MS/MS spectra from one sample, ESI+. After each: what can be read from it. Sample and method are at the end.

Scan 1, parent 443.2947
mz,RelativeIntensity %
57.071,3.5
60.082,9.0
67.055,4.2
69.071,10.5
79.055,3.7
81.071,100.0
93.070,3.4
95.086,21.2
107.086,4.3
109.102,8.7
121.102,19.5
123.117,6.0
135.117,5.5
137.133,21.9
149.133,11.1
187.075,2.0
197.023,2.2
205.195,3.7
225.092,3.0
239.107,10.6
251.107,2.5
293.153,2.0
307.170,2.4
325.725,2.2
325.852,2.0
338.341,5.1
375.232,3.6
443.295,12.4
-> Composition C31H39O2+; not identified further. Likely class: Prenol lipids. Eluted at 10.6 min.
Fragment ions: 443.295 precursor | 239.107 C16H15O2+ | 149.133 C11H17+ | 137.133 C10H17+ | 135.117 C10H15+ | 123.117 C9H15+ | 121.102 C9H13+ | 109.102 C8H13+ | 107.086 C8H11+ | 95.086 C7H11+ | 81.071 C6H9+ | 69.071 C5H9+ | 67.055 C5H7+

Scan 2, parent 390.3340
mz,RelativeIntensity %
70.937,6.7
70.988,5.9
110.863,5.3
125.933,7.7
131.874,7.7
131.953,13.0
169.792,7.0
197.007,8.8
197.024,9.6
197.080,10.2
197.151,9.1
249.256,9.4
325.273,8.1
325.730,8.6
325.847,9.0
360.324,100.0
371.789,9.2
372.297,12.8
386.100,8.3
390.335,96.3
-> No annotation. Eluted at 11.2 min.

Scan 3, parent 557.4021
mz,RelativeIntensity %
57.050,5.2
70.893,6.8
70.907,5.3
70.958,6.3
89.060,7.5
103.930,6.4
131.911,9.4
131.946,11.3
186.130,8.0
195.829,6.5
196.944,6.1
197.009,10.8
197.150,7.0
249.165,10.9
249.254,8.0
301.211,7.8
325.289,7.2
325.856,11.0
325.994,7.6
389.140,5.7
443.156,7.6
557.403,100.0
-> Not annotated. Eluted at 11.3 min.

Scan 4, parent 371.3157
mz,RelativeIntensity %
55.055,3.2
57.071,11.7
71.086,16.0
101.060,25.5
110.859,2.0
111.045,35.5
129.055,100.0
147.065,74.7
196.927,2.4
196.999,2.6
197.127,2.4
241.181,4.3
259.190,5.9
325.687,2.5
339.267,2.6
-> Neutral formula C22H42O4 ([M+H]+); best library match Di(2-ethylhexyl) adipate, SMILES O(CC(CC)CCCC)C(=O)CCCCC(=O)OCC(CC)CCCC. Eluted at 11.4 min.
Fragment ions: 241.181 C14H25O3+ (piece *C(=O)CCCCC(=O)OCC(CC)CCCC) | 147.065 C6H11O4+ | 129.055 C6H9O3+ | 111.045 C6H7O2+ | 101.060 C5H9O2+ | 71.086 C5H11+ | 57.071 C4H9+ (piece *CCCC) | 55.055 C4H7+

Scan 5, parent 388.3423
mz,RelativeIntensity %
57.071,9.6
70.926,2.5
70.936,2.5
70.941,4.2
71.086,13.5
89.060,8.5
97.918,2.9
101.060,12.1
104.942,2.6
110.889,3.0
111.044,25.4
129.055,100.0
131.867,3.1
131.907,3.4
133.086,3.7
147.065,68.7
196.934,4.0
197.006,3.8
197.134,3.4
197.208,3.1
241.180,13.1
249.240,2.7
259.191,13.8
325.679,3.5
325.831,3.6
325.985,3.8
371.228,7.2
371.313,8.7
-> Best structure, with high confidence: Di(2-ethylhexyl) adipate, CCCCC(CC)COC(=O)CCCCC(=O)OCC(CC)CCCC (C22H42O4, [M+NH4]+). Likely class: Fatty Acyls. Eluted at 11.4 min.
Possible structures for C22H42O4 [M+NH4]+ (probability): Di(2-ethylhexyl) adipate, CCCCC(CC)COC(=O)CCCCC(=O)OCC(CC)CCCC, p=0.91 | not listed, p=0.09
Fragment ions: 259.191 C14H27O4+ (piece *OC(=O)CCCCC(=O)OCC(CC)CCCC) | 147.065 C6H11O4+ | 129.055 C6H9O3+ | 111.044 C6H7O2+ | 101.060 C5H9O2+ | 71.086 C5H11+ | 57.071 C4H9+ (piece *CCCC)

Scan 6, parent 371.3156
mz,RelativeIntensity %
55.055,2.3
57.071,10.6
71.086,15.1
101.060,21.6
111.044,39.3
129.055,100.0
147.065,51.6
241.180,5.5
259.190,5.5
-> Neutral formula C22H42O4 ([M+H]+); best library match Di(2-ethylhexyl) adipate, SMILES CCCCC(CC)COC(=O)CCCCC(=O)OCC(CC)CCCC. Isomers are not excluded. Eluted at 11.5 min.
Fragment ions: 147.065 C6H11O4+ | 129.055 C6H9O3+ | 111.044 C6H7O2+ | 101.060 C5H9O2+ | 71.086 C5H11+ | 57.071 C4H9+ (piece *CCCC) | 55.055 C4H7+

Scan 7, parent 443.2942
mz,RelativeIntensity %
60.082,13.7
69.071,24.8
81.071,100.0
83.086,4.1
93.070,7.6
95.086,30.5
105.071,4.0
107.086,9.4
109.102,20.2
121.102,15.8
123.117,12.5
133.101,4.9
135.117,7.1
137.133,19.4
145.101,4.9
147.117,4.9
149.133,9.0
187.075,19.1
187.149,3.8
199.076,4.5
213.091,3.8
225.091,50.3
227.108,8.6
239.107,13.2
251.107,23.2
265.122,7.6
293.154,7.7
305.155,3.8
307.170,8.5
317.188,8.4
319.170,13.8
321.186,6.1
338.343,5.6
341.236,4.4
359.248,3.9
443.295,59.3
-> Composition C31H39O2+; not identified further. Likely class: Prenol lipids. Eluted at 11.6 min.
Fragment ions: 443.295 precursor | 321.186 C22H25O2+ (C9H14 lost) | 307.170 C21H23O2+ (C10H16 lost) | 239.107 C16H15O2+ | 227.108 C15H15O2+ | 199.076 C13H11O2+ | 187.075 C12H11O2+ | 149.133 C11H17+ | 147.117 C11H15+ | 145.101 C11H13+ | 137.133 C10H17+ | 135.117 C10H15+ | 133.101 C10H13+ | 123.117 C9H15+ | 121.102 C9H13+ | 109.102 C8H13+ | 107.086 C8H11+ | 95.086 C7H11+ | 93.070 C7H9+ | 83.086 C6H11+ | 81.071 C6H9+ | 69.071 C5H9+

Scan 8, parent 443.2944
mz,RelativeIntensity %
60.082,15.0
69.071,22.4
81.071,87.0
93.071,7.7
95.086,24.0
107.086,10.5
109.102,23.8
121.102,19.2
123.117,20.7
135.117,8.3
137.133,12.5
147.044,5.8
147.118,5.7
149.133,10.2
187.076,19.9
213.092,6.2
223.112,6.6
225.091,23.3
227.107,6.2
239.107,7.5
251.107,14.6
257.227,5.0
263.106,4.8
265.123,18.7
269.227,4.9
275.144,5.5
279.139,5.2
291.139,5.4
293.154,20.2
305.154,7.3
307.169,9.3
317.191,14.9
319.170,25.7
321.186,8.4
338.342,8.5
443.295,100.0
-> Composition C31H39O2+; not identified further. Likely class: Prenol lipids. Eluted at 11.7 min.
Fragment ions: 443.295 precursor | 321.186 C22H25O2+ (C9H14 lost) | 317.191 C23H25O+ (C8H14O lost) | 305.154 C21H21O2+ (C10H18 lost) | 293.154 C20H21O2+ (C11H18 lost) | 291.139 C20H19O2+ (C11H20 lost) | 279.139 C19H19O2+ (C12H20 lost) | 275.144 C20H19O+ (C11H20O lost) | 269.227 C20H29+ (C11H10O2 lost) | 265.123 C18H17O2+ (C13H22 lost) | 257.227 C19H29+ (C12H10O2 lost) | 239.107 C16H15O2+ | 227.107 C15H15O2+ | 225.091 C15H13O2+ | 223.112 C16H15O+ | 213.092 C14H13O2+ | 187.076 C12H11O2+ | 149.133 C11H17+ | 147.118 C11H15+ | 147.044 C9H7O2+ | 137.133 C10H17+ | 135.117 C10H15+ | 123.117 C9H15+ | 121.102 C9H13+ | 109.102 C8H13+ | 107.086 C8H11+ | 95.086 C7H11+ | 93.071 C7H9+ | 81.071 C6H9+ | 69.071 C5H9+

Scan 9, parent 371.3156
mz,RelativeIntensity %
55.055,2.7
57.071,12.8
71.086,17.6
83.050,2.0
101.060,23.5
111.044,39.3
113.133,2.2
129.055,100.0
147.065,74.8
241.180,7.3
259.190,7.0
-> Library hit: Di(2-ethylhexyl) adipate; C22H42O4; [M+H]+; CCCCC(CC)COC(=O)CCCCC(=O)OCC(CC)CCCC. Belongs to Fatty Acyls. Eluted at 11.7 min.
Fragment ions: 147.065 C6H11O4+ | 129.055 C6H9O3+ | 111.044 C6H7O2+ | 101.060 C5H9O2+ | 71.086 C5H11+ | 57.071 C4H9+ (piece *CCCC) | 55.055 C4H7+

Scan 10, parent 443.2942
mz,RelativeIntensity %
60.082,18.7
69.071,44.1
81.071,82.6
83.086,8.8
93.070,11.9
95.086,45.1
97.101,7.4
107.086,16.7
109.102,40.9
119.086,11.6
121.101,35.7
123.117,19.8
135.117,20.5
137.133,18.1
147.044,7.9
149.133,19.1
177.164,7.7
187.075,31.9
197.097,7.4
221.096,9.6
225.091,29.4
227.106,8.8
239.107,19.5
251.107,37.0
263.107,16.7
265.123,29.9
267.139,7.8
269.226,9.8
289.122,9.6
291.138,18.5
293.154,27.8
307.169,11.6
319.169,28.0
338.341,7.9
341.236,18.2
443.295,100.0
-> Composition C31H39O2+; not identified further. Likely class: Prenol lipids. Eluted at 11.9 min.
Fragment ions: 443.295 precursor | 293.154 C20H21O2+ (C11H18 lost) | 267.139 C18H19O2+ (C13H20 lost) | 263.107 C18H15O2+ (C13H24 lost) | 251.107 C17H15O2+ (C14H24 lost) | 239.107 C16H15O2+ | 221.096 C16H13O+ | 197.097 C14H13O+ | 187.075 C12H11O2+ | 177.164 C13H21+ | 149.133 C11H17+ | 147.044 C9H7O2+ | 137.133 C10H17+ | 135.117 C10H15+ | 123.117 C9H15+ | 121.101 C9H13+ | 119.086 C9H11+ | 109.102 C8H13+ | 107.086 C8H11+ | 97.101 C7H13+ | 95.086 C7H11+ | 93.070 C7H9+ | 83.086 C6H11+ | 81.071 C6H9+ | 69.071 C5H9+

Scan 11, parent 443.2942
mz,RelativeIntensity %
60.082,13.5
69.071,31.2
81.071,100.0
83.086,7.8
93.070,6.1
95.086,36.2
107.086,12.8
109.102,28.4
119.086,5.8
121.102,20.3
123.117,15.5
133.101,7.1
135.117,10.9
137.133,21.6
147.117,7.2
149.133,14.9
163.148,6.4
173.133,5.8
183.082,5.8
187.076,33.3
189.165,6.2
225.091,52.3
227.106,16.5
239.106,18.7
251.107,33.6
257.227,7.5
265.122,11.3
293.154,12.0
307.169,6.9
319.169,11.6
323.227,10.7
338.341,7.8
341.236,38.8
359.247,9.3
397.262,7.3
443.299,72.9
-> Composition C31H39O2+; not identified further. Likely class: Prenol lipids. Eluted at 12.0 min.
Fragment ions: 443.299 precursor | 257.227 C19H29+ (C12H10O2 lost) | 251.107 C17H15O2+ (C14H24 lost) | 225.091 C15H13O2+ | 189.165 C14H21+ | 187.076 C12H11O2+ | 183.082 C13H11O+ | 173.133 C13H17+ | 163.148 C12H19+ | 149.133 C11H17+ | 147.117 C11H15+ | 137.133 C10H17+ | 135.117 C10H15+ | 133.101 C10H13+ | 123.117 C9H15+ | 121.102 C9H13+ | 119.086 C9H11+ | 109.102 C8H13+ | 107.086 C8H11+ | 95.086 C7H11+ | 93.070 C7H9+ | 83.086 C6H11+ | 81.071 C6H9+ | 69.071 C5H9+

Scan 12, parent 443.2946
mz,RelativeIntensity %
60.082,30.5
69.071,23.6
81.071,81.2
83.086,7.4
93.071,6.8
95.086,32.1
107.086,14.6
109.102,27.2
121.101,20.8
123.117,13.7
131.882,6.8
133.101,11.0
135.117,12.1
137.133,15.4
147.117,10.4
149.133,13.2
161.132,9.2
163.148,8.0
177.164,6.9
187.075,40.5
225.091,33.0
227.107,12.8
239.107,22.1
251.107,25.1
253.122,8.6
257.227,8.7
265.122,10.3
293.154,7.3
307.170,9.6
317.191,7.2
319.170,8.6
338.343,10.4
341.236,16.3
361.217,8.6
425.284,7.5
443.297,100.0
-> Composition C31H39O2+; not identified further. Likely class: Prenol lipids. Eluted at 12.1 min.
Fragment ions: 443.297 precursor | 317.191 C23H25O+ (C8H14O lost) | 307.170 C21H23O2+ (C10H16 lost) | 257.227 C19H29+ (C12H10O2 lost) | 239.107 C16H15O2+ | 227.107 C15H15O2+ | 177.164 C13H21+ | 161.132 C12H17+ | 149.133 C11H17+ | 147.117 C11H15+ | 137.133 C10H17+ | 135.117 C10H15+ | 133.101 C10H13+ | 123.117 C9H15+ | 121.101 C9H13+ | 109.102 C8H13+ | 107.086 C8H11+ | 95.086 C7H11+ | 93.071 C7H9+ | 83.086 C6H11+ | 81.071 C6H9+ | 69.071 C5H9+

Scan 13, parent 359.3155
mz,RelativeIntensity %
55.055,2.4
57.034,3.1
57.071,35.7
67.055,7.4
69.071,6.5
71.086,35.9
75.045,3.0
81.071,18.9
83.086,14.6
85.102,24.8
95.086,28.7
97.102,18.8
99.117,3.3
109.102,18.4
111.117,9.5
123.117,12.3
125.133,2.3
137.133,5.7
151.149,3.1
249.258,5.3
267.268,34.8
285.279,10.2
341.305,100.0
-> [M+H]+ of MG 18:0, C21H42O4; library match, given at the level the spectrum supports. The spectrum gives chain length, not branching or attachment site. Eluted at 12.1 min.
Fragment ions: 249.258 C18H33+ (C3H10O4 lost) | 151.149 C11H19+ | 137.133 C10H17+ | 125.133 C9H17+ | 123.117 C9H15+ | 111.117 C8H15+ | 109.102 C8H13+ | 99.117 C7H15+ | 97.102 C7H13+ | 95.086 C7H11+ | 85.102 C6H13+ | 83.086 C6H11+ | 81.071 C6H9+ | 75.045 C3H7O2+ | 71.086 C5H11+ | 69.071 C5H9+ | 67.055 C5H7+ | 57.071 C4H9+ | 57.034 C3H5O+ | 55.055 C4H7+

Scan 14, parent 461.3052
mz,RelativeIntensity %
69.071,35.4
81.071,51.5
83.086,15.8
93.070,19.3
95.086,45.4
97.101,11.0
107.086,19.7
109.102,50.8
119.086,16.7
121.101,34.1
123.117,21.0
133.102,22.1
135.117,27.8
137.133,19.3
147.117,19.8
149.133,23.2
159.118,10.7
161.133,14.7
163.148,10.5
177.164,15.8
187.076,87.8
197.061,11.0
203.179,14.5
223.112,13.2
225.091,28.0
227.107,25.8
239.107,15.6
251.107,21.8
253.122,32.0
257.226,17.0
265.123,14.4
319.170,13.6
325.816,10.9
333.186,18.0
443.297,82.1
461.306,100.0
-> Tentative composition C31H41O3+. Likely class: Prenol lipids. Eluted at 12.2 min.
Fragment ions: 461.306 precursor | 443.297 C31H39O2+ (H2O lost) | 333.186 C23H25O2+ (C8H16O lost) | 319.170 C22H23O2+ (C9H18O lost) | 265.123 C18H17O2+ (C13H24O lost) | 251.107 C17H15O2+ | 239.107 C16H15O2+ | 227.107 C15H15O2+ | 223.112 C16H15O+ | 197.061 C13H9O2+ | 187.076 C12H11O2+ | 177.164 C13H21+ | 163.148 C12H19+ | 161.133 C12H17+ | 159.118 C12H15+ | 149.133 C11H17+ | 147.117 C11H15+ | 137.133 C10H17+ | 135.117 C10H15+ | 133.102 C10H13+ | 123.117 C9H15+ | 121.101 C9H13+ | 119.086 C9H11+ | 109.102 C8H13+ | 107.086 C8H11+ | 97.101 C7H13+ | 95.086 C7H11+ | 93.070 C7H9+ | 83.086 C6H11+ | 81.071 C6H9+ | 69.071 C5H9+

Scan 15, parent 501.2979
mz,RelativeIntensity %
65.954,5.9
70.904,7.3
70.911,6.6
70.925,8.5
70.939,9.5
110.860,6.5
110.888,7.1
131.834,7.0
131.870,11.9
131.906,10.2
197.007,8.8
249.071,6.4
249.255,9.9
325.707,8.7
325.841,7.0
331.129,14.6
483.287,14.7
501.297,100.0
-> No annotation. Eluted at 12.3 min.

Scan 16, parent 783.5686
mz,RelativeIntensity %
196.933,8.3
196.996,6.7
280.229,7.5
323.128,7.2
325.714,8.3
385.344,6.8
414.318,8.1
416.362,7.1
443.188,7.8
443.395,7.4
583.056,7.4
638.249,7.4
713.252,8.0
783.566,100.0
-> Unassigned. Eluted at 12.3 min.

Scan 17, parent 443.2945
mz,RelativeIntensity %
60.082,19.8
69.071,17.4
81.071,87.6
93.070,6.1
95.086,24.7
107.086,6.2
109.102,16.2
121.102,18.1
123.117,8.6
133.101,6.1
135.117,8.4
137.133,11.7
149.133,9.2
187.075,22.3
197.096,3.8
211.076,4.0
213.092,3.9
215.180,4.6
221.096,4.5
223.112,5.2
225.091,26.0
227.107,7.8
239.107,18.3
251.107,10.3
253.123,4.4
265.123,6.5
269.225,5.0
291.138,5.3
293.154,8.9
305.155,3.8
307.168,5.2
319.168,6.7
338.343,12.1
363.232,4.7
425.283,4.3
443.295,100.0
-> Composition C31H39O2+; not identified further. Likely class: Prenol lipids. Eluted at 12.4 min.
Fragment ions: 443.295 precursor | 305.155 C21H21O2+ (C10H18 lost) | 265.123 C18H17O2+ (C13H22 lost) | 253.123 C17H17O2+ (C14H22 lost) | 239.107 C16H15O2+ | 225.091 C15H13O2+ | 223.112 C16H15O+ | 221.096 C16H13O+ | 215.180 C16H23+ | 213.092 C14H13O2+ | 211.076 C14H11O2+ | 187.075 C12H11O2+ | 149.133 C11H17+ | 137.133 C10H17+ | 135.117 C10H15+ | 133.101 C10H13+ | 123.117 C9H15+ | 121.102 C9H13+ | 109.102 C8H13+ | 107.086 C8H11+ | 95.086 C7H11+ | 93.070 C7H9+ | 81.071 C6H9+ | 69.071 C5H9+

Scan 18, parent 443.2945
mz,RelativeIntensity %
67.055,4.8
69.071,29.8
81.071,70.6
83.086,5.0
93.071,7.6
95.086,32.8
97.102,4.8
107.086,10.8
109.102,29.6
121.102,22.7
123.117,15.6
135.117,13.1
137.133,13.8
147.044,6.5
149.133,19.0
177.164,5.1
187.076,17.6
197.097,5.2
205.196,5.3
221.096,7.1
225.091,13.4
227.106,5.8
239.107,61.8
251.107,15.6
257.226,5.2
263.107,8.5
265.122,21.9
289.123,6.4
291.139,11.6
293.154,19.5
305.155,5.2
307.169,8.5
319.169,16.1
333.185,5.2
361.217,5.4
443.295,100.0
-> Composition C31H39O2+; not identified further. Likely class: Prenol lipids. Eluted at 12.5 min.
Fragment ions: 443.295 precursor | 361.217 C25H29O2+ (C6H10 lost) | 305.155 C21H21O2+ (C10H18 lost) | 291.139 C20H19O2+ (C11H20 lost) | 289.123 C20H17O2+ (C11H22 lost) | 263.107 C18H15O2+ (C13H24 lost) | 225.091 C15H13O2+ | 205.196 C15H25+ | 197.097 C14H13O+ | 187.076 C12H11O2+ | 177.164 C13H21+ | 149.133 C11H17+ | 147.044 C9H7O2+ | 137.133 C10H17+ | 135.117 C10H15+ | 123.117 C9H15+ | 121.102 C9H13+ | 109.102 C8H13+ | 107.086 C8H11+ | 97.102 C7H13+ | 95.086 C7H11+ | 93.071 C7H9+ | 83.086 C6H11+ | 81.071 C6H9+ | 69.071 C5H9+ | 67.055 C5H7+

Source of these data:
Organism: Halapricum desulfurican
Acquired on: Q Exactive
Strain: HSR12-1
Material: archaeal cells, intact polar lipids
Study: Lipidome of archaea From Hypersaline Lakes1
